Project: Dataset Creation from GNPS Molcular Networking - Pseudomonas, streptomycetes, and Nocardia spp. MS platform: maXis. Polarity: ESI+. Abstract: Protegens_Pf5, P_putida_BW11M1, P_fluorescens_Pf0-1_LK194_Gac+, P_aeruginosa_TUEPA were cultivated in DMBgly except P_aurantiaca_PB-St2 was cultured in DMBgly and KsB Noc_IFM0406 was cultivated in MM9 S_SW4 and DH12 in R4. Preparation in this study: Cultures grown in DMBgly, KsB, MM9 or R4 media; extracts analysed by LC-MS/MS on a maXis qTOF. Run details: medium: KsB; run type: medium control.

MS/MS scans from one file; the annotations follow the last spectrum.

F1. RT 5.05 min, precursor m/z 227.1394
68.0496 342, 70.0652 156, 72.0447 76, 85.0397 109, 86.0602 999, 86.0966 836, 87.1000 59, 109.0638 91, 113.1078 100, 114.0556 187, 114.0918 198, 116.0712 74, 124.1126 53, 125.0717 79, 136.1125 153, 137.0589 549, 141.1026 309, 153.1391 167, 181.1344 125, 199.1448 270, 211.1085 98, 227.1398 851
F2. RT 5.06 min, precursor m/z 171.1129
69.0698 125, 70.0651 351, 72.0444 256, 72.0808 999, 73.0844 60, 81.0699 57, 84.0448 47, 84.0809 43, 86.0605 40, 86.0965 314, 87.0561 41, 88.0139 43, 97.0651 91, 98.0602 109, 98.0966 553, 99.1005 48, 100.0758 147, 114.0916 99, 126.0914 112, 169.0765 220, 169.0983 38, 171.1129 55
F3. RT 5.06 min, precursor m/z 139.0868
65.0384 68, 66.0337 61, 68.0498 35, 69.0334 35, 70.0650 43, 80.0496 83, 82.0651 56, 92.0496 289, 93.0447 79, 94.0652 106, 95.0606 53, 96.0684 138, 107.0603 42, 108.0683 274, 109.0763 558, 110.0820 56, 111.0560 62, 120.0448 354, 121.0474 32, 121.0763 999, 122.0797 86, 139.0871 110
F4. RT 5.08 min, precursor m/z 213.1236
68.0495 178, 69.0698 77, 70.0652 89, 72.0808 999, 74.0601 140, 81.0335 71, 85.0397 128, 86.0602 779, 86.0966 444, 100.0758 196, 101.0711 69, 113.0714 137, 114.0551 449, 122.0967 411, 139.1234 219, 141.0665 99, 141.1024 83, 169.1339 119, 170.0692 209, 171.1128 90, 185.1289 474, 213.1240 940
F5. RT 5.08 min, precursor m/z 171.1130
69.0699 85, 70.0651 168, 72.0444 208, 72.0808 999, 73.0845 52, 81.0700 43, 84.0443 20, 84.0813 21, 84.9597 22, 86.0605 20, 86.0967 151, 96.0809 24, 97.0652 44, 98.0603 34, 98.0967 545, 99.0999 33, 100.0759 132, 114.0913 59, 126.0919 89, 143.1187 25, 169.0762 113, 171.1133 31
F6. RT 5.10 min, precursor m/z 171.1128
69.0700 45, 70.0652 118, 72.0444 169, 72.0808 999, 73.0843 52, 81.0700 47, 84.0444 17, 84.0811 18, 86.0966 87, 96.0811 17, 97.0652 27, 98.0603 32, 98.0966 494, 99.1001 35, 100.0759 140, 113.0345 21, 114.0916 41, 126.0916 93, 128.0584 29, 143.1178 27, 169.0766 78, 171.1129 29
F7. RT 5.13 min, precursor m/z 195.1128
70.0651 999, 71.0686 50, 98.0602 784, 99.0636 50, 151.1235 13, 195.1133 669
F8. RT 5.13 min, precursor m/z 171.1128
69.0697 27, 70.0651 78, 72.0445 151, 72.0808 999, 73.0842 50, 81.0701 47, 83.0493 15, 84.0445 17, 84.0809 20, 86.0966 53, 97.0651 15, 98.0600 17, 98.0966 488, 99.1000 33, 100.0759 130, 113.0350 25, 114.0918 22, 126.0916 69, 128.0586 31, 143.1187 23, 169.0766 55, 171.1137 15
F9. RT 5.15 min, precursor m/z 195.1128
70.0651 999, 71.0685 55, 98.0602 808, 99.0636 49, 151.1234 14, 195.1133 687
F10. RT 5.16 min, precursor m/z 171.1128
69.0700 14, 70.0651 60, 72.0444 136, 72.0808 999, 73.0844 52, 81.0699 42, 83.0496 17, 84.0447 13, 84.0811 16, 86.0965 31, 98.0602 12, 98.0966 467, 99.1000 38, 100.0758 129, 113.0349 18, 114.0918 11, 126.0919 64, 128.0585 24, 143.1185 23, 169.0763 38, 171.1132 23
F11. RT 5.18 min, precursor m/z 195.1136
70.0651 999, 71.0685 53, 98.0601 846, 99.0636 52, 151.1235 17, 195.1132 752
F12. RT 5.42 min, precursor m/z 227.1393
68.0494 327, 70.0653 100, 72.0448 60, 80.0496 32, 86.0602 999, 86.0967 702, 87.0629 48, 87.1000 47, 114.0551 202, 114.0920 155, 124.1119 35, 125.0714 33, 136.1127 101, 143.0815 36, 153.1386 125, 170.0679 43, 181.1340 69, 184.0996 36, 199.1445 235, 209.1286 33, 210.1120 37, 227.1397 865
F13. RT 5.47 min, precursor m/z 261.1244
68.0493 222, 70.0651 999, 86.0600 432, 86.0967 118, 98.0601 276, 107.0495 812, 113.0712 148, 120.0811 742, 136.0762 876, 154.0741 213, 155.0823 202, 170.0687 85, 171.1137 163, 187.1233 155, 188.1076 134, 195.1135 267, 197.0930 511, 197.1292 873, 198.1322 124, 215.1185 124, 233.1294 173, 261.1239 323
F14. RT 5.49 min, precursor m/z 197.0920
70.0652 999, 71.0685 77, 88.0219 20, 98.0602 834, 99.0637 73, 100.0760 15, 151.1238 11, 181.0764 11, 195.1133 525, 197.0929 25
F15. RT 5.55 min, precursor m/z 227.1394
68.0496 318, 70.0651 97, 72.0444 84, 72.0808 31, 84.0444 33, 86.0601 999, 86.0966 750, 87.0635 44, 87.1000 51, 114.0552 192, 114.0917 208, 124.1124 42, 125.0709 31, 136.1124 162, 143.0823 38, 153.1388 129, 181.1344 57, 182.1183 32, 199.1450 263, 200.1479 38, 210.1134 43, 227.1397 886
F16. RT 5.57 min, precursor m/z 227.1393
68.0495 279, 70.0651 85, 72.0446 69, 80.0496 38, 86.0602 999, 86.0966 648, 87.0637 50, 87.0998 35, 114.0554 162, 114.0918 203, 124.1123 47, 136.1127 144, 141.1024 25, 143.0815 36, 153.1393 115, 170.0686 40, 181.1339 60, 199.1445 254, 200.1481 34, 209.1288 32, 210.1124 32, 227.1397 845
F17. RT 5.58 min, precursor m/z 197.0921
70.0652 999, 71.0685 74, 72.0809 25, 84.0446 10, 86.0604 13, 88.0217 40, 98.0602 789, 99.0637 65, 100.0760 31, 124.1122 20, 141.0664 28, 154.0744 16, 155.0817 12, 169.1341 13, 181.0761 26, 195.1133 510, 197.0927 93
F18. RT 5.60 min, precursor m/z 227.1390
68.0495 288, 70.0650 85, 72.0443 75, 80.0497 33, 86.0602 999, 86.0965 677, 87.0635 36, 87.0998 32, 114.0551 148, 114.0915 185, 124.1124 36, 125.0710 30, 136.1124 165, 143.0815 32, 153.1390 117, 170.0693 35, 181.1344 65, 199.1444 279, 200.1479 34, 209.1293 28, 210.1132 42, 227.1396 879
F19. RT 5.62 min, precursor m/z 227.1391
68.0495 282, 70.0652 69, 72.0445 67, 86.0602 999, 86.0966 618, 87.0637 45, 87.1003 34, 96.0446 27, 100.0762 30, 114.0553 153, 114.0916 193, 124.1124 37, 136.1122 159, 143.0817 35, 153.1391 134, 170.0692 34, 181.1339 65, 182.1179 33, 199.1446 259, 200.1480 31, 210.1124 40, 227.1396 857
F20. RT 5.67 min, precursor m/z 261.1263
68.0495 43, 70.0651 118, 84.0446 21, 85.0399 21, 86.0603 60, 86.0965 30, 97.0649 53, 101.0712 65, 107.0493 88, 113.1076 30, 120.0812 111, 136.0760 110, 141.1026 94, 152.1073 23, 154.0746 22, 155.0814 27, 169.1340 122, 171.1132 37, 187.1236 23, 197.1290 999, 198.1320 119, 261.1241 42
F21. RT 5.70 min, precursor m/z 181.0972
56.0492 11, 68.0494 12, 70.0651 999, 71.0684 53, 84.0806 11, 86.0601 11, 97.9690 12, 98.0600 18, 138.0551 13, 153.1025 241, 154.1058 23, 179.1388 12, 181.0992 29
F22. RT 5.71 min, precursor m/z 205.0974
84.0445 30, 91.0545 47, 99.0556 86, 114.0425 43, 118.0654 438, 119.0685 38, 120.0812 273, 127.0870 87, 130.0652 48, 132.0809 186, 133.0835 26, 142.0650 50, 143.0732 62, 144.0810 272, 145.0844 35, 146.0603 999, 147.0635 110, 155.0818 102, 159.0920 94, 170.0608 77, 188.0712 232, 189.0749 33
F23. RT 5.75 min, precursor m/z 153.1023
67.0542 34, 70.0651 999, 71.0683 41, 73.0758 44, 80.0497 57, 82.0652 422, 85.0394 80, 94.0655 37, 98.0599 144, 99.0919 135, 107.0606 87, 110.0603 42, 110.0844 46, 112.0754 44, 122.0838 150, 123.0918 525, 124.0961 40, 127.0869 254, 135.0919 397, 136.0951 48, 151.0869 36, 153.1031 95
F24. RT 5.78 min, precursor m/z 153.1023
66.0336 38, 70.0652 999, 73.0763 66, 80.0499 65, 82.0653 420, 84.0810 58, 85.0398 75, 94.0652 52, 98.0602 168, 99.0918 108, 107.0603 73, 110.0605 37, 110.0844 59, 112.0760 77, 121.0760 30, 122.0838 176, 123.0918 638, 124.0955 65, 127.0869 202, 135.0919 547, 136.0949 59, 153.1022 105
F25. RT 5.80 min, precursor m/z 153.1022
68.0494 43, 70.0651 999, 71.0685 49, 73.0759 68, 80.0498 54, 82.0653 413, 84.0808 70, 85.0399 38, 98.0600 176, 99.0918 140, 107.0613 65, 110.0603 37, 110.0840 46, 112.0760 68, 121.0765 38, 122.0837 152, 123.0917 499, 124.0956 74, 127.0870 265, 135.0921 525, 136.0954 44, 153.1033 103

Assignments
F1 (227.1394): C11H19N2O3+; most likely C11H18N2O3 as [M+H]+. No structure assigned. Class: Carboxylic acids and derivatives.
Chance of each structure for C11H18N2O3 [M+H]+: CC(C)CC1NC(=O)C2C(O)CCN2C1=O: 0.14; CC(C)CC1N=C(O)C2CCC(O)N2C1=O: 0.14; cyclo(L-Leu-L-4-Hyp), CC(C)CC1NC(=O)C2CC(O)CN2C1=O: 0.14; CCC(C)C1NC(=O)C2C(O)CCN2C1=O: 0.05; cyclo(2-Hydroxy-Pro-Leu), CC(C)CC1NC(=O)C2(O)CCCN2C1=O: 0.05; not listed: 0.48
F2 (171.1129): Fragments: 98.0966 C6H12N+, 72.0808 C4H10N+. Composition C8H15N2O2+; not identified further. Class: Carboxylic acids and derivatives.
F3 (139.0868): C7H11N2O+; most likely C7H10N2O as [M+H]+. No structure assigned.
Chance of each structure for C7H10N2O [M+H]+: 2-(3-methylpyrazin-2-yl)ethanol, Cc1nccnc1CCO: 0.08; 2-(6-methylpyrazin-2-yl)ethanol, Cc1cncc(CCO)n1: 0.03; not listed: 0.89
F4 (213.1236): C10H17N2O3+; most likely C10H16N2O3 as [M+H]+. No structure assigned. Class: Carboxylic acids and derivatives.
Chance of each structure for C10H16N2O3 [M+H]+: CC(C)C1NC(=O)C2CC(O)CN2C1=O: 0.21; CC(C)C1NC(=O)C2C(O)CCN2C1=O: 0.08; 1-(2-oxopropyl)-3-propan-2-ylpiperazine-2,5-dione, CC(=O)CN1CC(=O)NC(C(C)C)C1=O: 0.03; not listed: 0.68
F5 (171.1130): Fragments: 98.0967 C6H12N+, 72.0808 C4H10N+, 72.0444 C3H6NO+, 70.0651 C4H8N+. Composition C8H15N2O2+; not identified further. Class: Carboxylic acids and derivatives.
F6 (171.1128): Main product ions: 98.0966 C6H12N+, 72.0808 C4H10N+. Composition C8H15N2O2+; not identified further. Class: Carboxylic acids and derivatives.
F7 (195.1128): Composition C10H15N2O2+; not identified further.
F8 (171.1128): Composition C8H15N2O2+; not identified further. Class: Carboxylic acids and derivatives.
F9 (195.1128): Composition C10H15N2O2+; not identified further.
F10 (171.1128): Composition C8H15N2O2+; not identified further. Class: Carboxylic acids and derivatives.
F11 (195.1136): Composition C10H15N2O2+; not identified further.
F12 (227.1393): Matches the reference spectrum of cyclo(L-Leu-L-4-Hyp). Formula C11H18N2O3, ion [M+H]+, structure CC(C)CC1NC(=O)C2CC(O)CN2C1=O. Stereochemistry is not determined. Belongs to Organic acids and derivatives > Carboxylic acids and derivatives.
F13 (261.1244): cyclo(tyrosyl-prolyl), O=C1NC(Cc2ccc(O)cc2)C(=O)N2CCCC12 or a close isomer (C14H16N2O3, [M+H]+). Class: Carboxylic acids and derivatives.
Chance of each structure for C14H16N2O3 [M+H]+: cyclo(tyrosyl-prolyl), O=C1NC(Cc2ccc(O)cc2)C(=O)N2CCCC12: 0.44; not listed: 0.56
F14 (197.0920): Composition C9H13N2O3+; not identified further.
F15 (227.1394): cyclo(L-Leu-L-4-Hyp), C11H18N2O3, [M+H]+, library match (level 2). SMILES C1(CC(C)C)NC(=O)C2CC(O)CN2C1=O Isomers are not excluded. (Organic acids and derivatives / Carboxylic acids and derivatives)
F16 (227.1393): Level 2: cyclo(L-Leu-L-4-Hyp) | C11H18N2O3 | [M+H]+ | CC(C)CC1NC(=O)C2CC(O)CN2C1=O Isomers are not excluded. Belongs to Carboxylic acids and derivatives.
F17 (197.0921): Composition C9H13N2O3+; not identified further.
F18 (227.1390): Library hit: cyclo(L-Leu-L-4-Hyp); C11H18N2O3; [M+H]+; CC(C)CC1NC(=O)C2CC(O)CN2C1=O. Stereochemistry is not determined. Class: Organic acids and derivatives > Carboxylic acids and derivatives.
F19 (227.1391): cyclo(L-Leu-L-4-Hyp), C11H18N2O3, [M+H]+, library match (level 2). SMILES CC(C)CC1NC(=O)C2CC(O)CN2C1=O Isomers are not excluded. Class: Carboxylic acids and derivatives.
F20 (261.1263): Formula only (level 4): C11H20N2O3S, [M+H]+.
F21 (181.0972): Composition C9H13N2O2+; not identified further.
F22 (205.0974): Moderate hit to Tryptophan, NC(Cc1c[nH]c2ccccc12)C(=O)O; C11H12N2O2 as [M+H]+. The formula is firmer than the structure. Compound class: Indoles and derivatives.
F23 (153.1023): Composition C8H13N2O+; not identified further.
F24 (153.1023): C8H13N2O+; most likely C8H12N2O as [M+H]+. No structure assigned.
Chance of each structure for C8H12N2O [M+H]+: 2-(5,6-dimethylpyrazin-2-yl)ethanol, Cc1ncc(CCO)nc1C: 0.11; Cc1cnc(CCO)c(C)n1 (in silico): 0.07; 2-(3,6-dimethylpyrazin-2-yl)ethanol, Cc1cnc(C)c(CCO)n1: 0.06; not listed: 0.76
F25 (153.1022): Composition C8H13N2O+; not identified further.
